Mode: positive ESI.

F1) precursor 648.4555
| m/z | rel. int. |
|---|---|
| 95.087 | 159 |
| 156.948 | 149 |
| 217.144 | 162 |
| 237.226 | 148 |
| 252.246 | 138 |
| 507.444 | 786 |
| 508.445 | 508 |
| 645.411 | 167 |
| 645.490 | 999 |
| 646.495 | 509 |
Lipid: PE 29:1 (C34H66NO8P, [M+H]+). Only the total of carbons and double bonds is known. RT = 8.6 min.
Peaks: 217.144: C11H21O4+; 507.444: C32H59O4+; 508.445: C28H63NO4P+

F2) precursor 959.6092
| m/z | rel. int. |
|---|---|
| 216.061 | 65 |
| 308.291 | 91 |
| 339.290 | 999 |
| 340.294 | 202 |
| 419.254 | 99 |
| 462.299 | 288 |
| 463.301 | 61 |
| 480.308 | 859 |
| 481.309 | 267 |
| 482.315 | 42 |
Composition C46H93N2O14P2+; not identified further. RT = 6.1 min

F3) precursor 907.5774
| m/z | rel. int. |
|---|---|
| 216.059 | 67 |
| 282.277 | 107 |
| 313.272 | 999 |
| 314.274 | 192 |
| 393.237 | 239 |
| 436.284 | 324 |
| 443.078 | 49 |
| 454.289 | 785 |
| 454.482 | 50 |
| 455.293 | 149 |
Composition C42H89N2O14P2+; not identified further. RT = 6.0 min.
Peaks: 282.277: C18H36NO+; 313.272: C19H37O3+

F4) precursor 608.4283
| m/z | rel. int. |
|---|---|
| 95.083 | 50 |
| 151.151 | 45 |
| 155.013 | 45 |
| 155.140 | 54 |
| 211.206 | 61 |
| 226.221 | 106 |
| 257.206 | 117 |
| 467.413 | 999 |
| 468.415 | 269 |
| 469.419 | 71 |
PE 26:0, C31H62NO8P, [M+H]+; phosphatidylethanolamine by its class-specific fragments. RT = 8.2 min.
Peaks: 211.206: C14H27O+; 467.413: C29H55O4+

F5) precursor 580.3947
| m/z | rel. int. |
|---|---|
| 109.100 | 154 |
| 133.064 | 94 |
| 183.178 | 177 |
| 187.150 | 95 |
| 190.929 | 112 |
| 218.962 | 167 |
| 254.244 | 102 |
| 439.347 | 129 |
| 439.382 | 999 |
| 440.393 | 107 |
[M+H]+ of PE 24:0, C29H58NO8P (rule-based lipid annotation). RT = 7.6 min.
Peaks: 109.100: C8H13+; 133.064: C9H9O+; 187.150: C14H19+; 439.382: C27H51O4+

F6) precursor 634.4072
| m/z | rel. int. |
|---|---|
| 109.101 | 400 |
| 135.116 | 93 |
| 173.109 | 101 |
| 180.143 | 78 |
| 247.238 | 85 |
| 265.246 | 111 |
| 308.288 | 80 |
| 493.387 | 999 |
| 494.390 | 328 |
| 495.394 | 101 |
Composition C32H61NO9P+; not identified further. Likely class: Glycerophospholipids. RT = 7.0 min.
Peaks: 109.101: C8H13+; 135.116: C10H15+; 493.387: C30H53O5+

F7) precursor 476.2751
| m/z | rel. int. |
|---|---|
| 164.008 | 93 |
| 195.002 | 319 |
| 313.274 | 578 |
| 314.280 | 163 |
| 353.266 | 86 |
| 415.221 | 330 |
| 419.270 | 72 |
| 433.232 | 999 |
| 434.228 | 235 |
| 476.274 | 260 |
C21H44NO7P, [M+Na]+: LPE 16:0 or an isomer (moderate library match). Branching and the place of the chain on the backbone are not determined. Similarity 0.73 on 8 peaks. RT = 6.0 min.
Peaks: 164.008: C2H8NNaO4P+; 195.002: C3H9NaO6P+; 313.274: C19H37O3+; 353.266: C19H38NaO4+; 415.221: C19H37NaO6P+; 433.232: C19H39NaO7P+; 476.274: C21H44NNaO7P+ precursor

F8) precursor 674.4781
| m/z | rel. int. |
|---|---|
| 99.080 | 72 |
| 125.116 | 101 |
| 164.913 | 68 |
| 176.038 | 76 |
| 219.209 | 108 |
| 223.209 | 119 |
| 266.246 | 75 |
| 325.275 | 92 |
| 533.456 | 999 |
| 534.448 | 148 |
Lipid: PE 31:2 (C36H68NO8P, [M+H]+). RT = 8.7 min.
Peaks: 99.080: C6H11O+; 219.209: C16H27+; 325.275: C20H37O3+; 533.456: C34H61O4+

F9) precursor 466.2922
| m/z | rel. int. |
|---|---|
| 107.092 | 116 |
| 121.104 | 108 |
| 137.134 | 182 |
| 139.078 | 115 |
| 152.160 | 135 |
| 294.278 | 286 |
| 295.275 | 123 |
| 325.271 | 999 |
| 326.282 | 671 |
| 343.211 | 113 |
Lipid: LPE 17:1 (C22H44NO7P, [M+H]+). RT = 5.9 min.
Peaks: 294.278: C19H36NO+; 325.271: C20H37O3+

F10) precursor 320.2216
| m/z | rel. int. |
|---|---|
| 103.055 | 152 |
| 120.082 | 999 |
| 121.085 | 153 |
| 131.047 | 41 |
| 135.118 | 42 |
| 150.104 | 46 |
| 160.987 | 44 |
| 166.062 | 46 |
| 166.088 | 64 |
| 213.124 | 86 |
Level 2: Phe-C10:0 | C19H29NO3 | [M+H]+ | CCCCCCCCCC(=O)NC(Cc1ccccc1)C(=O)O. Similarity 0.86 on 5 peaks. RT = 5.9 min.
Peaks: 103.055: C8H7+; 120.082: C8H10N+ phenylalanine immonium; 166.088: C9H12NO2+ (piece *NC(Cc1ccccc1)C(=O)O)

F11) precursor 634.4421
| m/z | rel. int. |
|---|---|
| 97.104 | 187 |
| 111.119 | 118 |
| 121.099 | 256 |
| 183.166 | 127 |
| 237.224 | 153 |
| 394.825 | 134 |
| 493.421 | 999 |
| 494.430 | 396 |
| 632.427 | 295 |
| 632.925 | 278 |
phosphatidylethanolamine; PE 28:1; C33H64NO8P; [M+H]+. Sum composition; the individual chains are not resolved. RT = 8.6 min.
Peaks: 494.430: C27H61NO4P+

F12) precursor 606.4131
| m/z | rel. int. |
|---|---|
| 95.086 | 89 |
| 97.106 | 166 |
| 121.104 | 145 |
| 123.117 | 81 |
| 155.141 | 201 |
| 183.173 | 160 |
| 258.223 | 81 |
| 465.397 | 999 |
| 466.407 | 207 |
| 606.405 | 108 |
PE 26:1, C31H60NO8P, [M+H]+; phosphatidylethanolamine by its class-specific fragments. RT = 7.8 min.
Peaks: 95.086: C7H11+; 123.117: C9H15+; 258.223: C18H28N+; 465.397: C29H53O4+

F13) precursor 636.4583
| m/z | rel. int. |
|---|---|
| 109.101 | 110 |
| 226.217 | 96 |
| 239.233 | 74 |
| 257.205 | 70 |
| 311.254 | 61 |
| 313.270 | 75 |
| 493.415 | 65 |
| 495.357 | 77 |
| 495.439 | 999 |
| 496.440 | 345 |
Fragments are those of a phosphatidylethanolamine. Mass fits PE 28:0, C33H66NO8P, as [M+H]+. Only the total of carbons and double bonds is known. RT = 8.8 min.
Peaks: 109.101: C8H13+; 226.217: C14H28NO+; 495.439: C31H59O4+

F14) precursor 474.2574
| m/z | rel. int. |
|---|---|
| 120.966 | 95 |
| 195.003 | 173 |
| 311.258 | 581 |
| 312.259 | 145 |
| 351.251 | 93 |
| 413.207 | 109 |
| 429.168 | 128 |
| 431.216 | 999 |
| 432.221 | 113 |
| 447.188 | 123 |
Ion C21H42NNaO7P+, likely [M+Na]+ of C21H42NO7P; structure open. Likely class: Glycerophospholipids. RT = 5.6 min.
Peaks: 195.003: C3H9NaO6P+; 351.251: C19H36NaO4+; 413.207: C19H35NaO6P+; 431.216: C19H37NaO7P+

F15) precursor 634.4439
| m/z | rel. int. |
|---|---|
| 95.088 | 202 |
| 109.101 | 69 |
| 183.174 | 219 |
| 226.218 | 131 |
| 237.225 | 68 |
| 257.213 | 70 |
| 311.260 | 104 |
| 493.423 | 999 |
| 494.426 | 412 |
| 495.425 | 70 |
Lipid: PE 28:1 (C33H64NO8P, [M+H]+). RT = 8.2 min.
Peaks: 109.101: C8H13+; 183.174: C12H23O+; 226.218: C14H28NO+; 257.213: C15H29O3+; 311.260: C19H35O3+; 493.423: C31H57O4+

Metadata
Sample origin: Vibrio mediterranei
Mass spectrometer: maXis
Material: bacterial culture
Setting: 20 °C
Method: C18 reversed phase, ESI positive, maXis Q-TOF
Treatment: monoculture
Title: Metabolomes from O. patagonica - V. mediterranei - V. coralliilyticus co-cultures
